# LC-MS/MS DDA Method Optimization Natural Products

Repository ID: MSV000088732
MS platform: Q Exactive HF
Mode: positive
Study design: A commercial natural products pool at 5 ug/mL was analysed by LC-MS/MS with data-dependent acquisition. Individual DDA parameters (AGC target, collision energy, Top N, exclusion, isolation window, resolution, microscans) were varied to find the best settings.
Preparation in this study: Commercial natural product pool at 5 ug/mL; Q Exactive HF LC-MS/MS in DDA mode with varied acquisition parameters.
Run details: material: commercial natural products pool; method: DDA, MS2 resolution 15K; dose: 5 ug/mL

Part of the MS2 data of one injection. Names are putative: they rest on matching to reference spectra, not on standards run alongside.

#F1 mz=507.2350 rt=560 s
{"msms": [[67.055, 0.04], [69.070, 0.04], [107.034, 0.03], [107.147, 0.03], [109.101, 0.26, "C8H13+"], [136.039, 1.00, "C7H6NO2+"], [146.023, 0.04], [154.050, 0.08, "C7H8NO3+"], [155.107, 0.86, "C9H15O2+"], [164.034, 1.00, "C8H6NO3+"], [171.820, 0.04], [182.044, 0.14, "C8H8NO4+"], [219.077, 0.49, "C11H11N2O3+"], [247.071, 0.23, "C12H11N2O4+"], [452.808, 0.03]]}
Best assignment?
Ion C25H35N2O9+, likely [M+H]+ of C25H34N2O9; structure open.
Candidates for C25H34N2O9 [M+H]+, with the chance of each: Antimycin A4a, CCCCC1C(=O)OC(C)C(NC(=O)c2cccc(NC=O)c2O)C(=O)OC(C)C1OC(=O)C(C)C, p=13%; Antimycin A4, CCCCC1C(=O)OC(C)C(NC(=O)c2cccc(NC=O)c2O)C(=O)OC(C)C1OC(=O)CCC, p=11%; none of these, p=76%

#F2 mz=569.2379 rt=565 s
{"msms": [[93.070, 0.09, "C7H9+"], [95.050, 0.07, "C6H7O+"], [95.086, 0.07, "C7H11+"], [105.034, 1.00, "C7H5O+"], [105.070, 0.16, "C8H9+"], [107.086, 0.10, "C8H11+"], [119.086, 0.09, "C9H11+"], [121.065, 0.14, "C8H9O+"], [121.102, 0.09, "C9H13+"], [123.081, 0.10, "C8H11O+"], [133.065, 0.22, "C9H9O+"], [133.101, 0.07, "C10H13+"], [135.081, 0.08, "C9H11O+"], [147.080, 0.12, "C10H11O+"], [149.060, 0.10, "C9H9O2+"], [149.096, 0.14, "C10H13O+"], [151.076, 0.12, "C9H11O2+"], [159.080, 0.07, "C11H11O+"], [161.096, 0.10, "C11H13O+"], [175.075, 0.08, "C11H11O2+"], [195.117, 0.07, "C15H15+"], [211.112, 0.07, "C15H15O+"], [223.112, 0.06, "C16H15O+"], [235.149, 0.06, "C18H19+"], [263.143, 0.09, "C19H19O+"], [281.153, 0.09, "C19H21O2+"], [309.149, 0.08, "C20H21O3+"], [327.159, 0.09, "C20H23O4+"]]}
Identity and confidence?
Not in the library, but it fragments like Baccatin III (CC(=O)OC1=C2C(C)C(O)CC(O)(C(OC(=O)c3ccccc3)C3C4(OC(C)=O)COC4CC(O)C3(C)C1=O)C2(C)C) offset by -18.0106 = -H2O. 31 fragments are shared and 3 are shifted. Ion formula C31H37O10+. Suggests water lost: an anhydro form, or an in-source dehydration ion of the same compound. Treat the relationship as a lead only.

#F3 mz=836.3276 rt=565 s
{"msms": [[91.055, 0.06, "C7H7+"], [93.070, 0.03, "C7H9+"], [95.050, 0.04, "C6H7O+"], [105.034, 1.00, "C7H5O+"], [105.070, 0.04, "C8H9+"], [118.065, 0.11, "C8H8N+"], [119.049, 0.04, "C8H7O+"], [121.065, 0.04, "C8H9O+"], [122.060, 0.20, "C7H8NO+"], [131.086, 0.03, "C10H11+"], [133.065, 0.03, "C9H9O+"], [133.101, 0.03, "C10H13+"], [149.060, 0.04, "C9H9O2+"], [159.081, 0.05, "C11H11O+"], [161.096, 0.05, "C11H13O+"], [177.055, 0.03, "C10H9O3+"], [193.102, 0.03, "C15H13+"], [211.112, 0.03, "C15H15O+"], [235.148, 0.04, "C18H19+"], [237.128, 0.04, "C17H17O+"], [240.102, 0.19, "C15H14NO2+"], [248.120, 0.03], [263.143, 0.06, "C19H19O+"], [281.154, 0.05, "C19H21O2+"], [286.108, 0.03, "C16H16NO4+"], [291.138, 0.03, "C20H19O2+"], [309.148, 0.06, "C20H21O3+"], [327.160, 0.03, "C20H23O4+"]]}
Which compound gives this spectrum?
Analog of Taxol (CC(=O)OC1=C2C(C)C(OC(=O)C(O)C(NC(=O)c3ccccc3)c3ccccc3)CC(O)(C(OC(=O)c3ccccc3)C3C4(OC(C)=O)COC4CC(O)C3(C)C1=O)C2(C)C); mass difference -18.0106, -H2O. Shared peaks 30, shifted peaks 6. That gives C47H50NO13+. Most simply water lost: an anhydro form, or an in-source dehydration ion of the same compound, position undetermined. Treat the relationship as a lead only.

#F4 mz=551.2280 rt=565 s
{"msms": [[93.070, 0.06, "C7H9+"], [95.050, 0.07, "C6H7O+"], [105.034, 1.00, "C7H5O+"], [105.070, 0.10, "C8H9+"], [121.065, 0.08, "C8H9O+"], [121.101, 0.06, "C9H13+"], [131.086, 0.08, "C10H11+"], [133.102, 0.11, "C10H13+"], [135.081, 0.06, "C9H11O+"], [143.086, 0.08, "C11H11+"], [149.060, 0.06, "C9H9O2+"], [159.081, 0.13, "C11H11O+"], [161.096, 0.09, "C11H13O+"], [193.101, 0.09, "C15H13+"], [195.118, 0.07, "C15H15+"], [211.112, 0.08, "C15H15O+"], [220.125, 0.07], [221.133, 0.07, "C17H17+"], [223.112, 0.07, "C16H15O+"], [235.148, 0.08, "C18H19+"], [237.127, 0.11, "C17H17O+"], [245.132, 0.07, "C19H17+"], [248.120, 0.11, "C18H16O+•"], [249.127, 0.06, "C18H17O+"], [263.143, 0.12, "C19H19O+"], [265.123, 0.07, "C18H17O2+"], [281.154, 0.09, "C19H21O2+"], [309.149, 0.07, "C20H21O3+"]]}
Annotation?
The ion is C31H35O9+.
Candidates, with the chance of each: Baccatin III, CC(=O)OC1C(=O)C2(C)C(O)CC3OCC3(OC(C)=O)C2C(OC(=O)c2ccccc2)C2(O)CC(O)C(C)=C1C2(C)C as [M+H-2H2O]+, p=30%; CC(=O)OC1C(=O)C2(C)C=CC3OCC3(OC(C)=O)C2C(OC(=O)c2ccccc2)C2(O)CC(O)C(C)=C1C2(C)C as [M+H-H2O]+, p=7%; none of these, p=63%

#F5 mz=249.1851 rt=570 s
{"msms": [[57.070, 0.01], [69.070, 0.02, "C5H9+ loss of C11H16O2"], [71.050, 0.19, "C4H7O+ loss of C12H18O"], [81.070, 0.02, "C6H9+ loss of C10H16O2"], [83.086, 0.01], [93.070, 0.04, "C7H9+ loss of C9H16O2"], [95.086, 0.02, "C7H11+ loss of C9H14O2"], [105.070, 0.02, "C8H9+ loss of C8H16O2"], [107.086, 0.02, "C8H11+ loss of C8H14O2"], [109.101, 0.02, "C8H13+ loss of C8H12O2"], [119.086, 0.02, "C9H11+ loss of C7H14O2"], [121.101, 0.27, "C9H13+ loss of C7H12O2"], [123.117, 0.02, "C9H15+ loss of C7H10O2"], [133.101, 0.03, "C10H13+ loss of C6H12O2"], [135.117, 0.07, "C10H15+ loss of C6H10O2"], [137.096, 0.02, "C9H13O+ loss of C7H12O"], [147.116, 0.01], [149.096, 0.03, "C10H13O+ loss of C6H12O"], [149.133, 0.02, "C11H17+ loss of C5H8O2"], [150.104, 0.02], [161.132, 0.02, "C12H17+ loss of C4H8O2"], [163.112, 0.06, "C11H15O+ loss of C5H10O"], [177.128, 0.02, "C12H17O+ loss of C4H8O"], [179.143, 0.37, "C12H19O+ loss of C4H6O"], [189.128, 0.02, "C13H17O+ loss of C3H8O"], [203.180, 0.02, "C15H23+ loss of CH2O2"], [231.174, 0.11, "C16H23O+ loss of H2O"], [249.185, 1.00, "C16H25O2+ precursor"]]}
Annotation?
The ion is C16H25O2+.

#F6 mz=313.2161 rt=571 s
{"msms": [[69.070, 0.14, "C5H9+"], [75.977, 0.06], [81.070, 0.06, "C6H9+"], [95.086, 0.20, "C7H11+"], [109.065, 0.07, "C7H9O+"], [115.075, 0.30, "C6H11O2+ loss of C15H18"], [131.086, 0.08, "C10H11+ loss of C11H18O2"], [147.117, 1.00, "C11H15+ loss of C10H14O2"], [157.102, 0.15, "C12H13+ loss of C9H16O2"], [169.101, 0.60, "C13H13+ loss of C8H16O2"], [171.117, 0.23, "C13H15+ loss of C8H14O2"], [173.133, 0.27, "C13H17+ loss of C8H12O2"], [183.117, 0.17, "C14H15+ loss of C7H14O2"], [185.133, 0.19, "C14H17+ loss of C7H12O2"], [187.149, 0.16, "C14H19+ loss of C7H10O2"], [197.133, 0.20, "C15H17+ loss of C6H12O2"], [199.150, 0.09], [201.161, 0.06], [207.900, 0.07], [211.148, 0.90, "C16H19+ loss of C5H10O2"], [225.164, 0.75, "C17H21+ loss of C4H8O2"], [242.041, 0.08], [267.211, 0.90, "C20H27+ loss of CH2O2"], [295.206, 0.08, "C21H27O+ loss of H2O"], [303.329, 0.10], [313.216, 0.19, "C21H29O2+ precursor"]]}
What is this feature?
The ion is C21H29O2+.

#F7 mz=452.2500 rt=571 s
{"msms": [[74.097, 0.10, "C4H12N+"], [84.081, 0.71, "C5H10N+"], [114.055, 0.07, "C5H8NO2+"], [114.851, 0.05], [129.912, 0.06], [139.086, 0.07, "C7H11N2O+"], [155.118, 0.12, "C8H15N2O+"], [167.082, 0.34, "C8H11N2O2+"], [183.112, 0.11, "C9H15N2O2+"], [195.076, 0.29, "C7H9N5O2+•"], [203.005, 0.07, "C4H3N4O6+"], [222.124, 0.20, "C11H16N3O2+"], [234.124, 0.26, "C12H16N3O2+"], [252.134, 1.00, "C12H18N3O3+"], [270.145, 0.12, "C12H20N3O4+ loss of C9H14N2O2"], [280.130, 0.61, "C13H18N3O4+ loss of C8H16N2O2"], [303.314, 0.12], [351.168, 0.10], [363.201, 0.10], [434.238, 0.22]]}
What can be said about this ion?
The ion is C21H34N5O6+.

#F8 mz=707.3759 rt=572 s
{"msms": [[58.066, 0.15, "C3H8N+"], [70.066, 0.41, "C4H8N+"], [81.034, 0.08, "C5H5O+"], [86.061, 0.34, "C4H8NO+"], [95.086, 0.17, "C7H11+"], [114.055, 0.84, "C5H8NO2+"], [116.071, 0.24, "C5H10NO2+"], [122.060, 0.08, "C7H8NO+"], [123.081, 1.00, "C8H11O+"], [157.097, 0.08, "C7H13N2O2+"], [167.082, 0.13, "C8H11N2O2+"], [183.113, 0.19, "C9H15N2O2+"], [195.077, 0.08, "C9H11N2O3+"], [234.124, 0.09, "C12H16N3O2+"], [242.154, 0.23, "C16H20NO+"], [252.134, 0.48, "C12H18N3O3+"], [254.150, 0.08, "C12H20N3O3+"], [270.147, 0.32], [272.160, 0.06, "C12H22N3O4+"], [280.129, 0.19, "C13H18N3O4+"], [339.169, 0.07], [349.187, 0.07], [369.213, 0.15, "C17H29N4O5+"], [408.228, 0.19, "C24H30N3O3+"], [420.225, 0.16, "C20H30N5O5+"], [436.226, 0.07], [438.236, 0.12, "C20H32N5O6+"], [521.275, 0.06, "C29H37N4O5+ loss of C8H14N2O3"]]}
Best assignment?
Ion C37H51N6O8+, likely [M+H]+ of C37H50N6O8; structure open.
Candidates for C37H50N6O8 [M+H]+, with the chance of each: CCCC=CC=CC(=O)NC(Cc1ccccc1)C(=O)NC1COC(=O)C2CCCN2C(=O)C(C)NC(=O)C(C)N(C)C(=O)C2CCCN2C1=O (in silico), p=19%; none of these, p=81%

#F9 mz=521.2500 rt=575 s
{"msms": [[67.055, 0.06, "C5H7+"], [69.070, 0.06], [109.101, 0.26, "C8H13+"], [136.039, 0.96, "C7H6NO2+ from *c1cccc(NC=O)c1O"], [137.096, 0.03], [146.024, 0.03], [154.050, 0.06, "C7H8NO3+"], [155.107, 0.68, "C9H15O2+"], [164.034, 1.00, "C8H6NO3+ from *C(=O)c1cccc(NC=O)c1O"], [182.044, 0.11, "C8H8NO4+"], [219.077, 0.45, "C11H11N2O3+"], [219.173, 0.05], [219.197, 0.03], [247.072, 0.14, "C12H11N2O4+"], [265.083, 0.02, "C12H13N2O5+"]]}
Best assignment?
Antimycin A3, C26H36N2O9, [M+H]+, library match (level 2). SMILES C(C)(C)CC(=O)OC1C(C)OC(=O)C(NC(=O)c2cccc(NC=O)c2O)C(C)OC(=O)C1CCCC

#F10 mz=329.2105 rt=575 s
{"msms": [[59.050, 0.02], [66.067, 0.02], [107.086, 0.29, "C8H11+"], [123.081, 0.02], [147.116, 0.04], [149.096, 0.03], [163.075, 1.00, "C10H11O2+ loss of C11H18O"], [163.113, 0.02], [165.128, 0.16, "C11H17O+ loss of C10H12O2"], [187.112, 0.06, "C13H15O+ loss of C8H14O2"], [211.113, 0.02], [253.159, 0.10, "C18H21O+ loss of C3H8O2"], [311.201, 0.03], [329.211, 0.11, "C21H29O3+ precursor"]]}
Identity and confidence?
The ion is C21H29O3+.

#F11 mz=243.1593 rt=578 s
{"msms": [[55.055, 0.05, "C4H7+ loss of C9H16O4"], [67.055, 0.16, "C5H7+ loss of C8H16O4"], [69.070, 0.14, "C5H9+ loss of C8H14O4"], [71.050, 0.03], [81.071, 0.05, "C6H9+ loss of C7H14O4"], [101.060, 0.03], [109.102, 0.61, "C8H13+ loss of C5H10O4"], [127.076, 0.02], [137.096, 0.04, "C9H13O+ loss of C4H10O3"], [155.107, 1.00, "C9H15O2+ loss of C4H8O2"]]}
What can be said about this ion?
Ion C13H23O4+, likely [M+H]+ of C13H22O4; structure open.
Candidates for C13H22O4 [M+H]+, with the chance of each: (4-butyl-2-methyl-5-oxooxolan-3-yl) 2-methylpropanoate, CCCCC1C(=O)OC(C)C1OC(=O)C(C)C, p=25%; none of these, p=75%

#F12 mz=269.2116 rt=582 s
{"msms": [[55.055, 0.08, "C4H7+"], [57.071, 1.00, "C4H9+"], [67.055, 0.30, "C5H7+"], [69.071, 0.21, "C5H9+"], [71.086, 0.67, "C5H11+ loss of C11H18O3"], [79.055, 0.14, "C6H7+ loss of C10H22O3"], [81.071, 0.41, "C6H9+ loss of C10H20O3"], [83.050, 0.12, "C5H7O+ loss of C11H22O2"], [83.086, 0.23, "C6H11+ loss of C10H18O3"], [85.065, 0.05, "C5H9O+ loss of C11H20O2"], [85.102, 0.73, "C6H13+ loss of C10H16O3"], [93.070, 0.19, "C7H9+ loss of C9H20O3"], [95.086, 0.99, "C7H11+ loss of C9H18O3"], [97.065, 0.05, "C6H9O+ loss of C10H20O2"], [99.117, 0.04, "C7H15+ loss of C9H14O3"], [107.086, 0.18, "C8H11+ loss of C8H18O3"], [109.102, 0.31, "C8H13+ loss of C8H16O3"], [111.044, 0.11, "C6H7O2+ loss of C10H22O"], [121.102, 0.26, "C9H13+ loss of C7H16O3"], [123.117, 0.05, "C9H15+ loss of C7H14O3"], [135.117, 0.16, "C10H15+ loss of C6H14O3"], [151.148, 0.07, "C11H19+ loss of C5H10O3"], [169.159, 0.65, "C11H21O+ loss of C5H8O2"], [191.180, 0.05, "C14H23+ loss of C2H6O3"], [205.196, 0.08, "C15H25+ loss of CH2O2 + H2O"], [209.190, 0.80, "C14H25O+ loss of C2H4O2"], [227.199, 0.06], [269.212, 0.72, "C16H29O3+ precursor"]]}
Annotation?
The ion is C16H29O3+.

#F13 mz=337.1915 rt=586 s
{"msms": [[81.070, 0.04, "C6H9+"], [93.070, 0.26, "C7H9+"], [95.086, 0.05, "C7H11+"], [133.065, 0.04], [144.081, 1.00, "C10H10N+ loss of C11H15NO2"], [165.091, 0.13, "C10H13O2+ loss of C11H12N2"], [170.096, 0.04, "C12H12N+ loss of C9H13NO2"], [173.107, 0.08, "C11H13N2+ loss of C10H12O2"], [305.166, 0.18, "C20H21N2O+ loss of CH4O"], [322.048, 0.65], [337.192, 0.18, "C21H25N2O2+ precursor"]]}
What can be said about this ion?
The ion is C21H25N2O2+.

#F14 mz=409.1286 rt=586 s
{"msms": [[125.060, 0.09, "C7H9O2+"], [147.081, 0.05, "C10H11O+"], [149.060, 0.08, "C9H9O2+"], [153.055, 0.27, "C8H9O3+"], [161.059, 0.06, "C10H9O2+"], [167.070, 0.27, "C9H11O3+"], [185.061, 0.08, "C12H9O2+"], [193.050, 0.18, "C10H9O4+"], [203.050, 0.07], [203.070, 1.00, "C12H11O3+"], [205.050, 0.31, "C11H9O4+"], [207.066, 0.14, "C11H11O4+"], [210.207, 0.04], [241.087, 0.08, "C15H13O3+ loss of C8H8O4"], [243.066, 0.07, "C14H11O4+ loss of C9H10O3"], [251.056, 0.19, "C12H11O6+ loss of C11H10O"], [303.331, 0.07], [349.111, 0.06], [361.067, 0.04], [381.134, 0.23, "C22H21O6+ loss of CO"], [391.117, 0.25, "C23H19O6+ loss of H2O"], [409.128, 0.16, "C23H21O7+ precursor"]]}
Identity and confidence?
The ion is C23H21O7+.

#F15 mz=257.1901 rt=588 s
{"msms": [[71.050, 0.05, "C4H7O+ loss of C14H18"], [107.086, 0.08, "C8H11+ loss of C10H14O"], [119.086, 0.09, "C9H11+ loss of C9H14O"], [123.081, 0.06, "C8H11O+ loss of C10H14"], [133.101, 0.08, "C10H13+ loss of C8H12O"], [143.086, 0.07, "C11H11+ loss of C7H14O"], [145.101, 0.09, "C11H13+ loss of C7H12O"], [147.117, 0.20, "C11H15+ loss of C7H10O"], [157.101, 0.14, "C12H13+ loss of C6H12O"], [159.117, 0.13, "C12H15+ loss of C6H10O"], [169.101, 0.06, "C13H13+ loss of C5H12O"], [170.109, 0.06], [171.117, 0.23, "C13H15+ loss of C5H10O"], [173.132, 0.08, "C13H17+ loss of C5H8O"], [183.117, 0.11, "C14H15+ loss of C4H10O"], [184.125, 0.09], [185.133, 0.15, "C14H17+ loss of C4H8O"], [187.112, 0.07, "C13H15O+ loss of C5H10"], [187.148, 0.11, "C14H19+ loss of C4H6O"], [197.133, 0.14, "C15H17+ loss of C3H8O"], [199.148, 1.00, "C15H19+ loss of C3H6O"], [201.128, 0.10, "C14H17O+ loss of C4H8"], [210.140, 0.08], [211.148, 0.09, "C16H19+ loss of C2H6O"], [213.164, 0.07, "C16H21+ loss of C2H4O"], [215.180, 0.06, "C16H23+ loss of C2H2O"], [239.180, 0.19, "C18H23+ loss of H2O"], [257.190, 0.36, "C18H25O+ precursor"]]}
What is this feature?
The ion is C18H25O+.

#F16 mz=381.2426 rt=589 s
{"msms": [[69.071, 1.00, "C5H9+"], [79.055, 0.18, "C6H7+"], [81.070, 0.15, "C6H9+"], [83.050, 0.66, "C5H7O+"], [93.070, 0.14, "C7H9+"], [95.086, 0.15, "C7H11+"], [105.070, 0.12, "C8H9+"], [107.086, 0.20, "C8H11+"], [109.065, 0.28, "C7H9O+"], [109.101, 0.12, "C8H13+"], [111.081, 0.28, "C7H11O+"], [119.086, 0.15, "C9H11+"], [121.102, 0.17, "C9H13+"], [131.086, 0.13, "C10H11+"], [143.086, 0.11, "C11H11+"], [145.102, 0.17, "C11H13+"], [147.117, 0.17, "C11H15+"], [151.112, 0.20, "C10H15O+"], [157.101, 0.14, "C12H13+"], [159.117, 0.18, "C12H15+"], [171.117, 0.19, "C13H15+"], [183.117, 0.22, "C14H15+ loss of C11H18O3"], [184.125, 0.11, "C14H16+•"], [185.133, 0.12, "C14H17+ loss of C11H16O3"], [187.148, 0.17, "C14H19+ loss of C11H14O3"], [197.132, 0.19, "C15H17+ loss of C10H16O3"], [199.148, 0.39, "C15H19+ loss of C10H14O3"], [381.242, 0.22, "C25H33O3+ precursor"]]}
Which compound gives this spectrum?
The ion is C25H33O3+.

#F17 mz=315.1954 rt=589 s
{"msms": [[131.086, 0.03, "C10H11+ loss of C10H16O3"], [145.065, 0.03, "C10H9O+ loss of C10H18O2"], [147.080, 0.05, "C10H11O+ loss of C10H16O2"], [157.065, 0.03], [171.081, 0.05, "C12H11O+ loss of C8H16O2"], [187.112, 1.00, "C13H15O+ loss of C7H12O2"], [199.112, 0.10, "C14H15O+ loss of C6H12O2"], [209.132, 0.03, "C16H17+ loss of C4H10O3"], [213.127, 0.08, "C15H17O+ loss of C5H10O2"], [227.143, 0.06, "C16H19O+ loss of C4H8O2"], [269.190, 0.08, "C19H25O+ loss of CH2O2"], [315.195, 0.36, "C20H27O3+ precursor"]]}
Which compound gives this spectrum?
Neutral formula C20H26O3 ([M+H]+); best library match 1,4a-dimethyl-9-oxo-7-propan-2-yl-3,4,10,10a-tetrahydro-2H-phenanthrene-1-carboxylic acid, SMILES C1(C)(C(=O)O)CCCC2(C)c3ccc(C(C)C)cc3C(=O)CC12.

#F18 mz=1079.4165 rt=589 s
{"msms": [[165.052, 0.03, "C7H10NaO3+"], [169.048, 0.03, "C6H10NaO4+"], [183.064, 0.04, "C7H12NaO4+"], [201.073, 0.05, "C7H14NaO5+"], [236.971, 0.03], [271.115, 0.03, "C11H20NaO6+"], [303.339, 0.03], [324.117, 0.03], [325.126, 0.15, "C14H22NaO7+"], [377.245, 0.02], [439.246, 0.04], [505.241, 0.14], [599.319, 0.11], [601.336, 0.04], [617.331, 0.15], [687.373, 0.02], [847.445, 1.00], [1079.422, 0.04, "C52H74Cl2NaO18+ precursor"]]}
What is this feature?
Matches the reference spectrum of Fidaxomicin. Formula C52H74Cl2O18, ion [M+Na]+, structure CCc1c(Cl)c(O)c(Cl)c(O)c1C(=O)OC1C(C)OC(OCC2=CC=CCC(O)C(C)=CC(CC)C(OC3OC(C)(C)C(OC(=O)C(C)C)C(O)C3O)C(C)=CC(C)=CCC(C(C)O)OC2=O)C(OC)C1O. Isomers are not excluded.

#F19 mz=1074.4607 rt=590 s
{"msms": [[83.050, 0.09, "C5H7O+"], [91.055, 0.03, "C7H7+"], [97.065, 0.05, "C6H9O+"], [105.070, 0.05, "C8H9+"], [107.086, 0.22, "C8H11+"], [109.065, 0.10, "C7H9O+"], [111.081, 0.07, "C7H11O+"], [115.075, 0.03, "C6H11O2+"], [119.086, 0.06, "C9H11+"], [121.101, 0.04, "C9H13+"], [125.060, 0.42, "C7H9O2+"], [133.101, 0.03, "C10H13+"], [135.117, 0.04, "C10H15+"], [143.071, 0.10, "C7H11O3+"], [145.101, 0.04, "C11H13+"], [147.117, 0.18, "C11H15+"], [159.117, 0.04, "C12H15+"], [163.112, 0.04, "C11H15O+"], [165.128, 0.03, "C11H17O+"], [171.117, 0.05, "C13H15+"], [187.148, 0.04, "C14H19+"], [198.008, 0.04, "C6H10Cl2NO2+"], [199.148, 0.14, "C15H19+"], [219.011, 0.07], [231.123, 0.04, "C11H19O5+"], [232.977, 1.00, "C9H7Cl2O3+"], [239.178, 0.04], [393.050, 0.15, "C16H19Cl2O7+"]]}
Annotation?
[M+NH4]+ of Fidaxomicin (C52H74Cl2O18); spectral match. CCc1c(Cl)c(O)c(Cl)c(O)c1C(=O)OC1C(C)OC(OCC2=CC=CCC(O)C(C)=CC(CC)C(OC3OC(C)(C)C(OC(=O)C(C)C)C(O)C3O)C(C)=CC(C)=CCC(C(C)O)OC2=O)C(OC)C1O A positional isomer or stereoisomer could give the same spectrum.

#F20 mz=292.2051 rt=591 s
{"msms": [[79.055, 0.03], [93.070, 0.15, "C7H9+ loss of C14H17N"], [105.070, 0.03], [141.070, 1.00, "C11H9+ loss of C10H17N"], [170.096, 0.03], [174.848, 0.02], [217.012, 0.12], [292.202, 0.03]]}
Best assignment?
The ion is C21H26N+.
